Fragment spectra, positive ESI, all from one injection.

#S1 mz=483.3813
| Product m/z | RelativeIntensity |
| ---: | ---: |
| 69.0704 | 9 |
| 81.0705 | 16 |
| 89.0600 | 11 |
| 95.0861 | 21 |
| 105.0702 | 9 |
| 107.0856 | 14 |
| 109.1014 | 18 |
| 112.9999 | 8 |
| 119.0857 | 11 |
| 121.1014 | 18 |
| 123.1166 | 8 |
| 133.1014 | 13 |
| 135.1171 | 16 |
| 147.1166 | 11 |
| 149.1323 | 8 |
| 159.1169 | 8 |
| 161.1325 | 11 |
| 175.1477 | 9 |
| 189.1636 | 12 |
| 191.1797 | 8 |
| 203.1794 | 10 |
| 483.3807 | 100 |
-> [M+H]+ of C32H50O3; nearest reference C=C(C)C1CCC2(COC(C)=O)CCC3(C)C(CCC4C5(C)CCC(=O)C(C)(C)C5CCC43C)C12, or a close isomer. Retention time: 445 s.
Peak formulas, by exact mass: 69.0704 = C5H9+ | 81.0705 = C6H9+ | 95.0861 = C7H11+ | 105.0702 = C8H9+ | 107.0856 = C8H11+ | 109.1014 = C8H13+ | 119.0857 = C9H11+ | 149.1323 = C11H17+ | 159.1169 = C12H15+ | 161.1325 = C12H17+ | 175.1477 = C13H19+ | 189.1636 = C14H21+ | 203.1794 = C15H23+ | 483.3807 = precursor

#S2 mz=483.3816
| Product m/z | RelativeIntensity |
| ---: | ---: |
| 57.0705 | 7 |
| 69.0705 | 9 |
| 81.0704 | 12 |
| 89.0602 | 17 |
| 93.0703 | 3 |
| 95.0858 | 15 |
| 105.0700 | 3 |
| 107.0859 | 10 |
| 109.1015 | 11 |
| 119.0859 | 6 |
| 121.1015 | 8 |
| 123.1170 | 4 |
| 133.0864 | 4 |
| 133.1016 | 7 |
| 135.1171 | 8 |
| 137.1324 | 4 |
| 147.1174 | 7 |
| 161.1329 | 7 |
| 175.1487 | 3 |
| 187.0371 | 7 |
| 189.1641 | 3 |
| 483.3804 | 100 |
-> Formula only (level 4): C32H50O3, [M+H]+. Retention time: 447 s.
Peak formulas, by exact mass: 57.0705 = C4H9+ | 69.0705 = C5H9+ | 81.0704 = C6H9+ | 93.0703 = C7H9+ | 95.0858 = C7H11+ | 105.0700 = C8H9+ | 107.0859 = C8H11+ | 109.1015 = C8H13+ | 119.0859 = C9H11+ | 137.1324 = C10H17+ | 161.1329 = C12H17+ | 175.1487 = C13H19+ | 189.1641 = C14H21+ | 483.3804 = precursor

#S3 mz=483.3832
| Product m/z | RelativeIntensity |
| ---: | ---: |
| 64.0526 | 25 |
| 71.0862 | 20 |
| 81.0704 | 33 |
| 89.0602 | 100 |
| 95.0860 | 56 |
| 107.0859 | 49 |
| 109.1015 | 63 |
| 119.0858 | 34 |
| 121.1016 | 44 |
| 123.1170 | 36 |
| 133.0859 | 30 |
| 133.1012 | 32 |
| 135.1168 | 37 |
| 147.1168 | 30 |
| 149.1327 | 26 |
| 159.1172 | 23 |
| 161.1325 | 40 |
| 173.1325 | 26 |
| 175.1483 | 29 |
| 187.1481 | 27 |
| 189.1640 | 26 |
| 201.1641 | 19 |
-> Level 4: C32H50O3 | [M+H]+. Retention time: 431 s.
Peak formulas, by exact mass: 71.0862 = C5H11+ | 81.0704 = C6H9+ | 95.0860 = C7H11+ | 107.0859 = C8H11+ | 109.1015 = C8H13+ | 119.0858 = C9H11+ | 149.1327 = C11H17+ | 159.1172 = C12H15+ | 161.1325 = C12H17+ | 173.1325 = C13H17+ | 175.1483 = C13H19+ | 187.1481 = C14H19+ | 189.1640 = C14H21+ | 201.1641 = C15H21+

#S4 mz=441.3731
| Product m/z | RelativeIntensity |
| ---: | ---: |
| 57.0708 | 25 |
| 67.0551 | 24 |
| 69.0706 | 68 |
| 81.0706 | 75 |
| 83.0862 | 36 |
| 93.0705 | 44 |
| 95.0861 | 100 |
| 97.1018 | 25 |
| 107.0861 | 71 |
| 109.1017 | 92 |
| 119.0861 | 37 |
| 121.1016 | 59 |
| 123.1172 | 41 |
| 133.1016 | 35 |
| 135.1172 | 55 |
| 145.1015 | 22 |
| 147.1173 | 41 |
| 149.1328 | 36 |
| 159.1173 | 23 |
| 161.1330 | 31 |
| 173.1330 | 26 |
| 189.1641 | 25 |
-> C30H52O4, seen as [M+H-2H2O]+. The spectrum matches Protopanaxatriol, C1CC2(C)C(C(O)CC3(C)C2CC(O)C2C(C(C)(O)CCC=C(C)C)CCC23C)C(C)(C)C1O (MSI level 2). Retention time: 477 s.
Peak formulas, by exact mass: 57.0708 = C4H9+ (*C=C(C)C) | 67.0551 = C5H7+ | 69.0706 = C5H9+ (*CC=C(C)C) | 81.0706 = C6H9+ | 83.0862 = C6H11+ (*CCC=C(C)C) | 93.0705 = C7H9+ | 95.0861 = C7H11+ | 107.0861 = C8H11+ | 109.1017 = C8H13+ | 119.0861 = C9H11+ | 145.1015 = C11H13+ | 149.1328 = C11H17+ | 159.1173 = C12H15+ | 161.1330 = C12H17+ | 173.1330 = C13H17+ | 189.1641 = C14H21+

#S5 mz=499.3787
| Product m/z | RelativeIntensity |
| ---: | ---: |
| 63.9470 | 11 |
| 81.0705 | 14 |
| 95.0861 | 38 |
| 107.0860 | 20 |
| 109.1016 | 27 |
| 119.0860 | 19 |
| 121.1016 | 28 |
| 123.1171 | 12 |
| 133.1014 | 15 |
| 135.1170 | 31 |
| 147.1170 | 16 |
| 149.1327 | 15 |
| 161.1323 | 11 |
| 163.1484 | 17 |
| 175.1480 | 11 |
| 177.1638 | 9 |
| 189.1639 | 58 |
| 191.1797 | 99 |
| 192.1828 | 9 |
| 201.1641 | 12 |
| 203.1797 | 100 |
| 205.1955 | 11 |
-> Putatively Ursolic acid 3-acetate (C32H50O4, [M+H]+): CC(=O)OC1CCC2(C)C(CCC3(C)C2CC=C2C4C(C)C(C)CCC4(C(=O)O)CCC23C)C1(C)C Ambiguous: Oleanolic acid 3-acetate (CC(=O)OC1CCC2(C)C(CCC3(C)C2CC=C2C4CC(C)(C)CCC4(C(=O)O)CCC23C)C1(C)C) fits too. Retention time: 460 s.
Peak formulas, by exact mass: 81.0705 = C6H9+ | 95.0861 = C7H11+ | 107.0860 = C8H11+ | 109.1016 = C8H13+ | 119.0860 = C9H11+ | 149.1327 = C11H17+ | 161.1323 = C12H17+ | 163.1484 = C12H19+ | 175.1480 = C13H19+ | 177.1638 = C13H21+ | 189.1639 = C14H21+ | 191.1797 = C14H23+ | 201.1641 = C15H21+ | 203.1797 = C15H23+ | 205.1955 = C15H25+

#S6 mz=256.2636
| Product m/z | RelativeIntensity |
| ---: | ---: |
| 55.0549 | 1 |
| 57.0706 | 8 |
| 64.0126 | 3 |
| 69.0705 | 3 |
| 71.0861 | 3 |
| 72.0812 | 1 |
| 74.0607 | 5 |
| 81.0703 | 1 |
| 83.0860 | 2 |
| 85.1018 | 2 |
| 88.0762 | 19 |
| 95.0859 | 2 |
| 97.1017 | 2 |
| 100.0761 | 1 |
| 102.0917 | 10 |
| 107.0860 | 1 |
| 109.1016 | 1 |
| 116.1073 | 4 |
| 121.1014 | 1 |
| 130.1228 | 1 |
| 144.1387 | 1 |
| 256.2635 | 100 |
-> C16H33NO, seen as [M+H]+. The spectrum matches Palmitamide, CCCCCCCCCCCCCCCC(N)=O (MSI level 2). Chain, branch and double-bond positions are not determined. Retention time: 431 s.
Peak formulas, by exact mass: 55.0549 = C4H7+ | 57.0706 = C4H9+ | 69.0705 = C5H9+ | 71.0861 = C5H11+ | 72.0812 = C4H10N+ | 74.0607 = C3H8NO+ | 81.0703 = C6H9+ | 83.0860 = C6H11+ | 85.1018 = C6H13+ | 88.0762 = C4H10NO+ | 95.0859 = C7H11+ | 97.1017 = C7H13+ | 100.0761 = C5H10NO+ | 102.0917 = C5H12NO+ | 107.0860 = C8H11+ | 109.1016 = C8H13+ | 116.1073 = C6H14NO+ | 130.1228 = C7H16NO+ | 144.1387 = C8H18NO+ | 256.2635 = precursor

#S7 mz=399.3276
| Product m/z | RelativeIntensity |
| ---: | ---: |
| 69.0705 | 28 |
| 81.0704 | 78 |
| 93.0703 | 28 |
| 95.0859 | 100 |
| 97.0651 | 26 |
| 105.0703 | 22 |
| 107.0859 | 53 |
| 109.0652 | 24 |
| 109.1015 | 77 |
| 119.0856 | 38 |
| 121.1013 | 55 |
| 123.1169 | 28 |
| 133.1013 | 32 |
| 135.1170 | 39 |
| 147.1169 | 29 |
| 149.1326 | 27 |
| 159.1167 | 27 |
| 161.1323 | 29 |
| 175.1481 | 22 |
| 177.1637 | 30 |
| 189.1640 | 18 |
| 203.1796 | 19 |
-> Unassigned. Retention time: 450 s.

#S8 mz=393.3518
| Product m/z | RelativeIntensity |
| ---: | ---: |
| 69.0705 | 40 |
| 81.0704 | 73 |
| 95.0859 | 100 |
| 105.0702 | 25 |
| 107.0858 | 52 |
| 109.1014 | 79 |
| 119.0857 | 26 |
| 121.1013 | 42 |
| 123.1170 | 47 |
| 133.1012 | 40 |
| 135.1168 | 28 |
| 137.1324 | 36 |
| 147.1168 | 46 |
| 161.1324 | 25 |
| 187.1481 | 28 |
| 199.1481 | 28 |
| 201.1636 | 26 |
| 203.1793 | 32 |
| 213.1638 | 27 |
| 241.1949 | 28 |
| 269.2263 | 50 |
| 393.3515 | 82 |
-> No annotation. Retention time: 459 s.

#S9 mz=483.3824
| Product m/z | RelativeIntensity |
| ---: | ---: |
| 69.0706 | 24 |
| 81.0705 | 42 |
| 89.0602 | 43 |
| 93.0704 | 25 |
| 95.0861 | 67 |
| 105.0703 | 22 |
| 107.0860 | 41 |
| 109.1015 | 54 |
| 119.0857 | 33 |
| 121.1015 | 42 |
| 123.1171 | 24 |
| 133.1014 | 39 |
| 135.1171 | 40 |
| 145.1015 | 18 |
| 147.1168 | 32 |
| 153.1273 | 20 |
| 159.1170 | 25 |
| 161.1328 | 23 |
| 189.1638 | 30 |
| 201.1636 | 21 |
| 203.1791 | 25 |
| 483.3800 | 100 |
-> [M+H]+ of C32H50O3; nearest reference C1CC2(COC(C)=O)CCC(C(=C)C)C2C2CCC3C4(C)CCC(=O)C(C)(C)C4CCC3(C)C12C, or a close isomer. Retention time: 454 s.
Peak formulas, by exact mass: 69.0706 = C5H9+ | 81.0705 = C6H9+ | 93.0704 = C7H9+ | 95.0861 = C7H11+ | 105.0703 = C8H9+ | 107.0860 = C8H11+ | 109.1015 = C8H13+ | 119.0857 = C9H11+ | 145.1015 = C11H13+ | 159.1170 = C12H15+ | 161.1328 = C12H17+ | 189.1638 = C14H21+ | 201.1636 = C15H21+ | 203.1791 = C15H23+ | 483.3800 = precursor

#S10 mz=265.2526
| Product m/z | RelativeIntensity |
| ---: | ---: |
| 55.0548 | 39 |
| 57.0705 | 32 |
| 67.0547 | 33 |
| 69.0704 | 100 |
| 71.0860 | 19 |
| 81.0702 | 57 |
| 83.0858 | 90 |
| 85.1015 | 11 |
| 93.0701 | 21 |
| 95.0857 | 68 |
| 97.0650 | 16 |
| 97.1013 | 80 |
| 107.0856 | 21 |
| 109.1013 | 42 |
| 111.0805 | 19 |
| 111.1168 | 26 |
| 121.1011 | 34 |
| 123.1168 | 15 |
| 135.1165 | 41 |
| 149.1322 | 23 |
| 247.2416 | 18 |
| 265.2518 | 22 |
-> C18H34O2, seen as [M+H-H2O]+: FA 18:1. Retention time: 436 s.
Peak formulas, by exact mass: 55.0548 = C4H7+ | 57.0705 = C4H9+ | 67.0547 = C5H7+ | 69.0704 = C5H9+ | 71.0860 = C5H11+ | 81.0702 = C6H9+ | 83.0858 = C6H11+ | 85.1015 = C6H13+ | 93.0701 = C7H9+ | 95.0857 = C7H11+ | 97.0650 = C6H9O+ | 97.1013 = C7H13+ | 107.0856 = C8H11+ | 109.1013 = C8H13+ | 111.0805 = C7H11O+ | 111.1168 = C8H15+ | 149.1322 = C11H17+ | 247.2416 = C18H31+ loss of H2O | 265.2518 = precursor

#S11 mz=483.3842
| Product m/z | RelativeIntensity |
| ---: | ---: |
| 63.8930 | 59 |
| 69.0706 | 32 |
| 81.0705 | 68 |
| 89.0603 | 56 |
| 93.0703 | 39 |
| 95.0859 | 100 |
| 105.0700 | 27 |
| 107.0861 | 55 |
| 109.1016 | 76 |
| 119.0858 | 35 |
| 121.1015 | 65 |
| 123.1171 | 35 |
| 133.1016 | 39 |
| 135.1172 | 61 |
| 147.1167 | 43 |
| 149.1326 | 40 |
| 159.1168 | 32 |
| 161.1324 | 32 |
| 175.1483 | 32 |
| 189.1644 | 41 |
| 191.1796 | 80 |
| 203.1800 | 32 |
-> Level 3: C32H50O3 | [M+H]+ | C=C(C)C1CCC2(COC(C)=O)CCC3(C)C(CCC4C5(C)CCC(=O)C(C)(C)C5CCC43C)C12 or isomer. Retention time: 459 s.
Peak formulas, by exact mass: 69.0706 = C5H9+ | 81.0705 = C6H9+ | 93.0703 = C7H9+ | 95.0859 = C7H11+ | 105.0700 = C8H9+ | 107.0861 = C8H11+ | 109.1016 = C8H13+ | 119.0858 = C9H11+ | 149.1326 = C11H17+ | 159.1168 = C12H15+ | 161.1324 = C12H17+ | 175.1483 = C13H19+ | 189.1644 = C14H21+ | 203.1800 = C15H23+

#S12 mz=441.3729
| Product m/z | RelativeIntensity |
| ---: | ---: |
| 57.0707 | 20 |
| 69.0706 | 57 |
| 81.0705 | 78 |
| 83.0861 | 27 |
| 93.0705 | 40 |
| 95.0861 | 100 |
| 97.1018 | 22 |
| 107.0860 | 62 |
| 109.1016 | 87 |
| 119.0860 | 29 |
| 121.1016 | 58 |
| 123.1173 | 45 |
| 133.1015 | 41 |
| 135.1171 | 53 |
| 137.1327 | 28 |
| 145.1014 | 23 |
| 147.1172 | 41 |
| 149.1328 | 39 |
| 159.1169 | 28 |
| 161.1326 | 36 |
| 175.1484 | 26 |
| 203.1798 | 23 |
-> Putatively Protopanaxatriol (C30H52O4, [M+H-2H2O]+): OC1CC2C3(C)CCC(O)C(C)(C)C3C(O)CC2(C)C2(C)CCC(C(C)(O)CCC=C(C)C)C12. Retention time: 473 s.
Peak formulas, by exact mass: 57.0707 = C4H9+ | 69.0706 = C5H9+ | 81.0705 = C6H9+ | 83.0861 = C6H11+ | 93.0705 = C7H9+ | 95.0861 = C7H11+ | 107.0860 = C8H11+ | 109.1016 = C8H13+ | 119.0860 = C9H11+ | 145.1014 = C11H13+ | 149.1328 = C11H17+ | 159.1169 = C12H15+ | 161.1326 = C12H17+ | 175.1484 = C13H19+

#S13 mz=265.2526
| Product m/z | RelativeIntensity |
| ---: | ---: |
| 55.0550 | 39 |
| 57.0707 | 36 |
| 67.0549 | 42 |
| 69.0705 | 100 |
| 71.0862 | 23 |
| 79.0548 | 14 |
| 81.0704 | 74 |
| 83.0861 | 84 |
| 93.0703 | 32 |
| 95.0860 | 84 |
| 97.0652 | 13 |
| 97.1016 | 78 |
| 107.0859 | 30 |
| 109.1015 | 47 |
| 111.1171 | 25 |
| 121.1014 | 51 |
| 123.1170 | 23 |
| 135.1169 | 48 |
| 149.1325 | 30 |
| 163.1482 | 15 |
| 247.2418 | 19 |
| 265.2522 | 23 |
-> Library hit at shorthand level: FA 18:1 | C18H34O2 | [M+H-H2O]+. Retention time: 469 s.
Peak formulas, by exact mass: 55.0550 = C4H7+ | 57.0707 = C4H9+ | 67.0549 = C5H7+ | 69.0705 = C5H9+ | 71.0862 = C5H11+ | 79.0548 = C6H7+ | 81.0704 = C6H9+ | 83.0861 = C6H11+ | 93.0703 = C7H9+ | 95.0860 = C7H11+ | 97.0652 = C6H9O+ | 97.1016 = C7H13+ | 107.0859 = C8H11+ | 109.1015 = C8H13+ | 111.1171 = C8H15+ | 149.1325 = C11H17+ | 163.1482 = C12H19+ | 247.2418 = C18H31+ loss of H2O | 265.2522 = precursor

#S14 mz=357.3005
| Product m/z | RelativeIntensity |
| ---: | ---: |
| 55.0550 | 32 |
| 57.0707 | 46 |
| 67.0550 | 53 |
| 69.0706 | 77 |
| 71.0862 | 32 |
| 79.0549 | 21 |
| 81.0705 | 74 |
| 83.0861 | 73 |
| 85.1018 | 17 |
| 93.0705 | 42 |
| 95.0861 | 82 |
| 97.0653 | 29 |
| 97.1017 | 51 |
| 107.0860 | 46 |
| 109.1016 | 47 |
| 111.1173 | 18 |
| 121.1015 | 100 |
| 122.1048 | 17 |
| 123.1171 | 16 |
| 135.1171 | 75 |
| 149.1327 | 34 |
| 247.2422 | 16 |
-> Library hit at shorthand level: MG 18:1 | C21H40O4 | [M+H]+. Retention time: 450 s.
Peak formulas, by exact mass: 55.0550 = C4H7+ | 57.0707 = C4H9+ | 67.0550 = C5H7+ | 69.0706 = C5H9+ | 71.0862 = C5H11+ | 79.0549 = C6H7+ | 81.0705 = C6H9+ | 83.0861 = C6H11+ | 85.1018 = C6H13+ | 93.0705 = C7H9+ | 95.0861 = C7H11+ | 97.0653 = C6H9O+ | 97.1017 = C7H13+ | 107.0860 = C8H11+ | 109.1016 = C8H13+ | 111.1173 = C8H15+ | 149.1327 = C11H17+ | 247.2422 = C18H31+

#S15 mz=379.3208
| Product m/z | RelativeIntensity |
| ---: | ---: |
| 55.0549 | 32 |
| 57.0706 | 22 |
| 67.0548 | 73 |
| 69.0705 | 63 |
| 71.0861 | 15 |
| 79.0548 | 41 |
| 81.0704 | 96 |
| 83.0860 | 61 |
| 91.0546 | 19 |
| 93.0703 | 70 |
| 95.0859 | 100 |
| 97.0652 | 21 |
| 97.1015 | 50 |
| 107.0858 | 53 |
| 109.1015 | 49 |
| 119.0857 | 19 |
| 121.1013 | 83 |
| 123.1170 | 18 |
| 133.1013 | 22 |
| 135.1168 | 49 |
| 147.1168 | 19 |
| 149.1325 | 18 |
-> Unknown. Retention time: 456 s.

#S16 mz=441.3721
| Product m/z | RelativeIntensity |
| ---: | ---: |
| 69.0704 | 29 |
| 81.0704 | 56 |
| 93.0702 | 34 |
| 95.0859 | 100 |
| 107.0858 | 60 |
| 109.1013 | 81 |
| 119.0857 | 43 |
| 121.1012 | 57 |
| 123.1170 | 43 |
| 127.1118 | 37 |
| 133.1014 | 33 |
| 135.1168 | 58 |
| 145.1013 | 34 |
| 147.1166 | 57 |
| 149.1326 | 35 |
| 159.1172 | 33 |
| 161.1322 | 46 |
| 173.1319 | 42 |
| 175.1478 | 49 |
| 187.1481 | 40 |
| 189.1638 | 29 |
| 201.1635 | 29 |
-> Level 2: Protopanaxatriol | C30H52O4 | [M+H-2H2O]+ | CC(C)=CCCC(C)(O)C1CCC2(C)C1C(O)CC1C3(C)CCC(O)C(C)(C)C3C(O)CC12C. Retention time: 437 s.
Peak formulas, by exact mass: 69.0704 = C5H9+ | 81.0704 = C6H9+ | 93.0702 = C7H9+ | 95.0859 = C7H11+ | 107.0858 = C8H11+ | 109.1013 = C8H13+ | 119.0857 = C9H11+ | 145.1013 = C11H13+ | 149.1326 = C11H17+ | 159.1172 = C12H15+ | 161.1322 = C12H17+ | 173.1319 = C13H17+ | 175.1478 = C13H19+ | 187.1481 = C14H19+ | 189.1638 = C14H21+ | 201.1635 = C15H21+

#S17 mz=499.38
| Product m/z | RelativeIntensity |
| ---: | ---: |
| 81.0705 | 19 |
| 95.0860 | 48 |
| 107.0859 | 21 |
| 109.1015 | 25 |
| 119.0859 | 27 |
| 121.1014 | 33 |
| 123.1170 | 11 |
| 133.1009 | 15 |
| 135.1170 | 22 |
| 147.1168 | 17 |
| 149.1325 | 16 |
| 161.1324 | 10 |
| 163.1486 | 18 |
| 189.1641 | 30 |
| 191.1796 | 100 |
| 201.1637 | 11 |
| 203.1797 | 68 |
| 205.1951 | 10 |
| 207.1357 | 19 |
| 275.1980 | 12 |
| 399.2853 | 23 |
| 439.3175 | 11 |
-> Formula C32H50O4, ion [M+H]+. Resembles Ursolic acid 3-acetate (CC(=O)OC1CCC2(C)C(CCC3(C)C2CC=C2C4C(C)C(C)CCC4(C(=O)O)CCC23C)C1(C)C) but not peak for peak; possibly an isomer. Ambiguous: Oleanolic acid 3-acetate (CC(=O)OC1CCC2(C)C(CCC3(C)C2CC=C2C4CC(C)(C)CCC4(C(=O)O)CCC23C)C1(C)C) fits too. Retention time: 464 s.
Peak formulas, by exact mass: 81.0705 = C6H9+ | 95.0860 = C7H11+ | 107.0859 = C8H11+ | 109.1015 = C8H13+ | 119.0859 = C9H11+ | 149.1325 = C11H17+ | 161.1324 = C12H17+ | 163.1486 = C12H19+ | 189.1641 = C14H21+ | 191.1796 = C14H23+ | 201.1637 = C15H21+ | 203.1797 = C15H23+ | 205.1951 = C15H25+

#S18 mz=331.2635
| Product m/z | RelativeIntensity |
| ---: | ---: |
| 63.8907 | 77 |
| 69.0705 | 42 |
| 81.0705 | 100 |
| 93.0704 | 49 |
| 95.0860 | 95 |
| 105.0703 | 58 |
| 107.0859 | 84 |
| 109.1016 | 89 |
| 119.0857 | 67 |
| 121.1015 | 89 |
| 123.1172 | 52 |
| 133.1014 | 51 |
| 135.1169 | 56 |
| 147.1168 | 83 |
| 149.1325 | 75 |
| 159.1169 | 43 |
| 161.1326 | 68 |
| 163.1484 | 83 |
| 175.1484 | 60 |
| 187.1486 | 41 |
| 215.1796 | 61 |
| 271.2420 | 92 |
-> [M+H]+ of C22H34O2. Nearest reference: FA 20:5 ethyl ester; the fit is partial. The spectrum does not separate it from FA 22:5. Retention time: 434 s.
Peak formulas, by exact mass: 69.0705 = C5H9+ | 81.0705 = C6H9+ | 93.0704 = C7H9+ | 95.0860 = C7H11+ | 105.0703 = C8H9+ | 107.0859 = C8H11+ | 109.1016 = C8H13+ | 119.0857 = C9H11+ | 149.1325 = C11H17+ | 159.1169 = C12H15+ | 161.1326 = C12H17+ | 163.1484 = C12H19+ | 175.1484 = C13H19+ | 187.1486 = C14H19+

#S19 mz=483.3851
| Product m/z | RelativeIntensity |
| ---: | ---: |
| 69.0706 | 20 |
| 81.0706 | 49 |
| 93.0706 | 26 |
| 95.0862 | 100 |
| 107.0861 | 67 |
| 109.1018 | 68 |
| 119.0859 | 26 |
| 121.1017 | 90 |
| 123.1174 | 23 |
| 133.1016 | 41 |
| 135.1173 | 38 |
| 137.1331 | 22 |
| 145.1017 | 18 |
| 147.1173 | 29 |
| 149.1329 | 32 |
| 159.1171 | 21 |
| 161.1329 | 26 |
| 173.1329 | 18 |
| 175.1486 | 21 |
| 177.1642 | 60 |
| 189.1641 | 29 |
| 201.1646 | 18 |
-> [M+H]+ of C32H50O3; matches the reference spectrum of C=C(C)C1CCC2(COC(C)=O)CCC3(C)C(CCC4C5(C)CCC(=O)C(C)(C)C5CCC43C)C12. Retention time: 498 s.
Peak formulas, by exact mass: 69.0706 = C5H9+ | 81.0706 = C6H9+ | 93.0706 = C7H9+ | 95.0862 = C7H11+ | 107.0861 = C8H11+ | 109.1018 = C8H13+ | 119.0859 = C9H11+ | 137.1331 = C10H17+ | 145.1017 = C11H13+ | 149.1329 = C11H17+ | 159.1171 = C12H15+ | 161.1329 = C12H17+ | 173.1329 = C13H17+ | 175.1486 = C13H19+ | 177.1642 = C13H21+ | 189.1641 = C14H21+ | 201.1646 = C15H21+

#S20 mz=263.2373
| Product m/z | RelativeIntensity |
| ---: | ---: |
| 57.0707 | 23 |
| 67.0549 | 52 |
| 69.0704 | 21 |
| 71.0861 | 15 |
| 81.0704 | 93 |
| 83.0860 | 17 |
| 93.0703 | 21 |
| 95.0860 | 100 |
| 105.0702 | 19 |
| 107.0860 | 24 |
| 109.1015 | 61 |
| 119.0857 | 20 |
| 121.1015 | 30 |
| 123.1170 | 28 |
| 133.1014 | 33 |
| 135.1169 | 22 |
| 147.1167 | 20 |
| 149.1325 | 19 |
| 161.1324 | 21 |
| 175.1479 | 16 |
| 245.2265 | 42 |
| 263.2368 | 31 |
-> [M+H]+, C18H30O, CC(C)(C)c1cc(C(C)(C)C)c(O)c(C(C)(C)C)c1, 2,4,6-Tri-tert-butylphenol [level 2]. Retention time: 442 s.
Peak formulas, by exact mass: 57.0707 = C4H9+ | 67.0549 = C5H7+ | 69.0704 = C5H9+ | 81.0704 = C6H9+ | 83.0860 = C6H11+ | 93.0703 = C7H9+ | 95.0860 = C7H11+ | 105.0702 = C8H9+ | 107.0860 = C8H11+ | 109.1015 = C8H13+ | 119.0857 = C9H11+ | 149.1325 = C11H17+ | 161.1324 = C12H17+ | 175.1479 = C13H19+ loss of C5H12O | 245.2265 = C18H29+ loss of H2O | 263.2368 = precursor

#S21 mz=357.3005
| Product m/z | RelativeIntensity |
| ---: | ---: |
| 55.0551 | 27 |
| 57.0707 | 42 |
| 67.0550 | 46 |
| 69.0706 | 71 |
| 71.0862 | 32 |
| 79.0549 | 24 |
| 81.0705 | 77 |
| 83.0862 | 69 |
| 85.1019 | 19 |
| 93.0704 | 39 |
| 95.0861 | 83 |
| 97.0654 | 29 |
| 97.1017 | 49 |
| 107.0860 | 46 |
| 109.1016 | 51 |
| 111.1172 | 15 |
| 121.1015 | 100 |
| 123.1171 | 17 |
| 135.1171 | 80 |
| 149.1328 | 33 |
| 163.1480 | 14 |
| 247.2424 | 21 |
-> [M+H]+ of MG 18:1, C21H40O4; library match, given at the level the spectrum supports. Retention time: 449 s.
Peak formulas, by exact mass: 55.0551 = C4H7+ | 57.0707 = C4H9+ | 67.0550 = C5H7+ | 69.0706 = C5H9+ | 71.0862 = C5H11+ | 79.0549 = C6H7+ | 81.0705 = C6H9+ | 83.0862 = C6H11+ | 85.1019 = C6H13+ | 93.0704 = C7H9+ | 95.0861 = C7H11+ | 97.0654 = C6H9O+ | 97.1017 = C7H13+ | 107.0860 = C8H11+ | 109.1016 = C8H13+ | 111.1172 = C8H15+ | 149.1328 = C11H17+ | 163.1480 = C12H19+ | 247.2424 = C18H31+

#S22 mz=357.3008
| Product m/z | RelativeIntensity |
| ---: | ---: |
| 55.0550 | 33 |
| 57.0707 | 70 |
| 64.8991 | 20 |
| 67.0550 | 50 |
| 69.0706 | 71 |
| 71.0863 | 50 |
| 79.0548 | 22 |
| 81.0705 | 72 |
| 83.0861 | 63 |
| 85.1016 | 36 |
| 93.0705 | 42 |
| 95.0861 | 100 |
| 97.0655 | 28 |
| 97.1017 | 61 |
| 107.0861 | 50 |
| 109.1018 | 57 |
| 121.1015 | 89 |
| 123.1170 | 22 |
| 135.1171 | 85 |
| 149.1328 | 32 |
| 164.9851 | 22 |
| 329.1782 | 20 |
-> Lipid MG 18:1 (C21H40O4, [M+H]+), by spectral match. The chain is known only by its carbons and double bonds. Retention time: 444 s.
Peak formulas, by exact mass: 55.0550 = C4H7+ | 57.0707 = C4H9+ | 67.0550 = C5H7+ | 69.0706 = C5H9+ | 71.0863 = C5H11+ | 79.0548 = C6H7+ | 81.0705 = C6H9+ | 83.0861 = C6H11+ | 85.1016 = C6H13+ | 93.0705 = C7H9+ | 95.0861 = C7H11+ | 97.0655 = C6H9O+ | 97.1017 = C7H13+ | 107.0861 = C8H11+ | 109.1018 = C8H13+ | 149.1328 = C11H17+

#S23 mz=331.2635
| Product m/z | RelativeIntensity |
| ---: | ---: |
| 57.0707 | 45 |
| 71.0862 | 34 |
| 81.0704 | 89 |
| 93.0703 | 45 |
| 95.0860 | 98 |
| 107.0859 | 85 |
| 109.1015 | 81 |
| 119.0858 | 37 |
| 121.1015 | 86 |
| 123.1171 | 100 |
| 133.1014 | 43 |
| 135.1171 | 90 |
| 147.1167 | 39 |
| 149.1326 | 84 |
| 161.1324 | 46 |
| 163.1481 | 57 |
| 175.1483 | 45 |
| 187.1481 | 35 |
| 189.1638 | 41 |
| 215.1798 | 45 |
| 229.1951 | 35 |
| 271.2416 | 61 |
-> Level 3: C22H34O2 | [M+H]+ | FA 20:5 ethyl ester or isomer. The spectrum does not separate it from FA 22:5. Retention time: 447 s.
Peak formulas, by exact mass: 81.0704 = C6H9+ | 93.0703 = C7H9+ | 95.0860 = C7H11+ | 107.0859 = C8H11+ | 109.1015 = C8H13+ | 119.0858 = C9H11+ | 149.1326 = C11H17+ | 161.1324 = C12H17+ | 163.1481 = C12H19+ | 175.1483 = C13H19+ | 187.1481 = C14H19+ | 189.1638 = C14H21+

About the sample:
Organism: Euphorbiaceae
Instrument: Q-Exactive Plus
Preparation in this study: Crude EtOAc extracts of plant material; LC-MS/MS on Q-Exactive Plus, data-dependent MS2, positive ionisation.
Setting: New Caledonia
Material: plant crude extract
Method: Q-Exactive Plus, ddMS2, positive mode
Extract: ethyl acetate
Project: New Caledonian Euphorbiaceae part2
